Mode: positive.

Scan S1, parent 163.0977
- Medium [5-25%]: 140.082,121.076 [C7H9N2+],97.077 [C5H9N2+],95.061 [C5H7N2+],82.053,81.045 [C4H5N2+]
- Strong [above 25% of base peak]: 163.098 [C8H11N4+ precursor],136.087 [C7H10N3+],123.079 [C6H9N3+•],122.072 [C6H8N3+]
Assignment: Ion formula C8H11N4+; adduct and structure open. Confidence 1.00. RT 12.8 min.

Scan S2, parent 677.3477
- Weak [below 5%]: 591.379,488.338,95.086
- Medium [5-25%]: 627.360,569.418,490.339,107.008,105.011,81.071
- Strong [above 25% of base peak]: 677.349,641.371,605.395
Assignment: No confident match or formula. RT 12.9 min.

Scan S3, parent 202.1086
- Weak [below 5%]: 136.087 [C7H10N3+]
- Medium [5-25%]: 179.093,175.098 [C9H11N4+],162.090,134.072 [C7H8N3+],129.147,121.064,120.056 [C6H6N3+],93.045 [C5H5N2+],79.030 [C4H3N2+]
- Strong [above 25% of base peak]: 202.109 [C10H12N5+ precursor],161.082 [C8H9N4+]
Assignment: Ion formula C10H12N5+; adduct and structure open. Confidence 0.99. RT 12.9 min.

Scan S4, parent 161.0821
- Weak [below 5%]: 119.061 [C7H7N2+],107.061 [C6H7N2+],95.061 [C5H7N2+]
- Medium [5-25%]: 138.066,134.072 [C7H8N3+],93.045 [C5H5N2+],79.030 [C4H3N2+]
- Strong [above 25% of base peak]: 161.082 [C8H9N4+ precursor],121.064 [C6H7N3+•],120.056 [C6H6N3+]
Assignment: Ion formula C8H9N4+; adduct and structure open. Confidence 1.00. RT 12.9 min.

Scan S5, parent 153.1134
- Medium [5-25%]: 111.092 [C6H11N2+],111.080,110.072 [C5H8N3+],109.076 [C6H9N2+],85.077 [C4H9N2+]
- Strong [above 25% of base peak]: 153.113 [C7H13N4+ precursor],136.087 [C7H10N3+],112.087 [C5H10N3+],95.061 [C5H7N2+]
Assignment: Ion formula C7H13N4+; adduct and structure open. Confidence 1.00. RT 12.8 min.

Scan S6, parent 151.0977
- Weak [below 5%]: 107.061 [C6H7N2+],95.061 [C5H7N2+],84.056 [C3H6N3+],82.066 [C5H8N+],81.045 [C4H5N2+]
- Medium [5-25%]: 134.071 [C7H8N3+],124.087 [C6H10N3+],109.076 [C6H9N2+],93.045 [C5H5N2+],83.061 [C4H7N2+]
- Strong [above 25% of base peak]: 151.098 [C7H11N4+ precursor],111.079,110.072 [C5H8N3+]
Assignment: Ion formula C7H11N4+; adduct and structure open. Confidence 0.99. RT 12.8 min.

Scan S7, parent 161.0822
- Weak [below 5%]: 119.061 [C7H7N2+],107.061 [C6H7N2+]
- Medium [5-25%]: 138.066,134.072 [C7H8N3+],93.045 [C5H5N2+],79.030 [C4H3N2+]
- Strong [above 25% of base peak]: 161.082 [C8H9N4+ precursor],121.064 [C6H7N3+•],120.056 [C6H6N3+]
Assignment: Ion formula C8H9N4+; adduct and structure open. Confidence 1.00. RT 12.8 min.

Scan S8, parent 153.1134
- Medium [5-25%]: 111.080,109.077 [C6H9N2+],85.077 [C4H9N2+]
- Strong [above 25% of base peak]: 153.113 [C7H13N4+ precursor],136.087 [C7H10N3+],112.087 [C5H10N3+],111.092 [C6H11N2+],110.072 [C5H8N3+],95.061 [C5H7N2+]
Assignment: Ion formula C7H13N4+; adduct and structure open. Confidence 1.00. RT 12.9 min.

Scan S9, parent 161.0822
- Weak [below 5%]: 119.061 [C7H7N2+],107.061 [C6H7N2+],95.061 [C5H7N2+]
- Medium [5-25%]: 138.066,134.072 [C7H8N3+],93.045 [C5H5N2+],79.030 [C4H3N2+]
- Strong [above 25% of base peak]: 161.082 [C8H9N4+ precursor],121.064 [C6H7N3+•],120.056 [C6H6N3+]
Assignment: Ion formula C8H9N4+; adduct and structure open. Confidence 1.00. RT 12.7 min.

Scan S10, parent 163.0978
- Medium [5-25%]: 140.082,123.079 [C6H9N3+•],121.076 [C7H9N2+],97.077 [C5H9N2+],95.061 [C5H7N2+],82.053,81.045 [C4H5N2+]
- Strong [above 25% of base peak]: 163.098 [C8H11N4+ precursor],136.087 [C7H10N3+],122.072 [C6H8N3+]
Assignment: Ion formula C8H11N4+; adduct and structure open. Confidence 1.00. RT 13.0 min.

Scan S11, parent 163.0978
- Weak [below 5%]: 146.071 [C8H8N3+]
- Medium [5-25%]: 140.082,121.076 [C7H9N2+],97.077 [C5H9N2+],95.061 [C5H7N2+],82.053,81.045 [C4H5N2+]
- Strong [above 25% of base peak]: 163.098 [C8H11N4+ precursor],136.087 [C7H10N3+],123.079 [C6H9N3+•],122.072 [C6H8N3+]
Assignment: Ion formula C8H11N4+; adduct and structure open. Confidence 1.00. RT 12.9 min.

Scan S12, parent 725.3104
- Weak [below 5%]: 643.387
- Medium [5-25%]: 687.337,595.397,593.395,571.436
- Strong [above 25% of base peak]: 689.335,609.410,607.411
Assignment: No confident match or formula. RT 13.0 min.

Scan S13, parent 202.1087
- Weak [below 5%]: 160.087 [C9H10N3+],150.067,136.087 [C7H10N3+],129.147
- Medium [5-25%]: 179.093,175.098 [C9H11N4+],162.090,134.071 [C7H8N3+],121.064,120.056 [C6H6N3+],93.045 [C5H5N2+],79.030 [C4H3N2+]
- Strong [above 25% of base peak]: 202.109 [C10H12N5+ precursor],161.082 [C8H9N4+]
Assignment: Ion formula C10H12N5+; adduct and structure open. Confidence 0.99. RT 13.0 min.

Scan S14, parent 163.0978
- Medium [5-25%]: 140.082,121.076 [C7H9N2+],97.077 [C5H9N2+],95.061 [C5H7N2+]
- Strong [above 25% of base peak]: 163.098 [C8H11N4+ precursor],136.087 [C7H10N3+],123.079 [C6H9N3+•],122.072 [C6H8N3+],82.053,81.045 [C4H5N2+]
Assignment: Ion formula C8H11N4+; adduct and structure open. Confidence 1.00. RT 12.7 min.

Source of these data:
Source given for the study: environmental samples
MS platform: Q Exactive
Preparation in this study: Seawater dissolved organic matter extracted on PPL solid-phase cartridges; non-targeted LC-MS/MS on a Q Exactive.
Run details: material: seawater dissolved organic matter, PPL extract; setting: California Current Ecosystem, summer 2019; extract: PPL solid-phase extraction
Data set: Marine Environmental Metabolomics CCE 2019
